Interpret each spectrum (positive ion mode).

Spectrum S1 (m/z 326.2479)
116.9718, 15; 159.0678, 105 "C10H9NO+•"; 172.0755, 204 "C11H10NO+"; 173.0832, 26 "C11H11NO+•"; 186.0915, 15 "C12H12NO+"
186.2215, 11; 200.1064, 8; 220.2057, 10 "C15H26N+"; 228.8947, 14; 233.8997, 28
238.8784, 12; 261.8945, 48; 279.9053, 23; 326.2474, 999 "C22H32NO+ precursor"
Call: Likely formula C22H31NO ([M+H]+, ion C22H32NO+). Class: Quinolines and derivatives. Retention time: 7.5 min.
Ranked candidates for C22H31NO [M+H]+: 2-[(E)-tridec-4-enyl]-1H-quinolin-4-one, CCCCCCCCC=CCCCc1cc(=O)c2ccccc2[nH]1: 0.30; 2-[(Z)-dodec-7-enyl]-1-methylquinolin-4-one, CCCCC=CCCCCCCc1cc(=O)c2ccccc2n1C: 0.04; something else: 0.66

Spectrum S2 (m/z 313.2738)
55.0545, 62 "C4H7+"; 57.0337, 163 "C3H5O+"; 57.0701, 472 "C4H9+"; 67.0543, 128 "C5H7+"; 69.0700, 68 "C5H9+"
71.0855, 348 "C5H11+"; 81.0698, 133 "C6H9+"; 83.0855, 92 "C6H11+"; 85.1011, 165 "C6H13+"; 89.0594, 39
95.0855, 180 "C7H11+"; 109.1010, 68 "C8H13+"; 239.2368, 37 "C16H31O+ loss of C3H6O2"; 313.2735, 999 "C19H37O3+ precursor"
Call: Ion formula C19H37O3+; adduct and structure open. Class: Glycerolipids. May be an in-source fragment. Retention time: 7.5 min.

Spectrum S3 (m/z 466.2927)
55.0545, 112 "C4H7+"; 62.0602, 331 "C2H8NO+"; 67.0543, 63 "C5H7+"; 69.0699, 159 "C5H9+"; 81.0697, 83 "C6H9+"
83.0854, 76 "C6H11+"; 95.0856, 74 "C7H11+"; 97.1011, 55 "C7H13+"; 135.1167, 47 "C10H15+"; 294.2785, 106 "C19H36NO+"
325.2730, 820 "C20H37O3+"; 405.2406, 45 "C20H38O6P+ loss of C2H7NO"; 448.2810, 392 "C22H43NO6P+ loss of H2O"; 466.2922, 999 "C22H45NO7P+ precursor"
Call: Lipid: LPE 17:1 (C22H44NO7P, [M+H]+). The chain is known only by its carbons and double bonds. Retention time: 7.5 min.

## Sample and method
Instrument: Q Exactive
Run type: blank
Data set: P aeruginosa specialized metabolome
Tags: cystic fibrosis, pseudomonas
MassIVE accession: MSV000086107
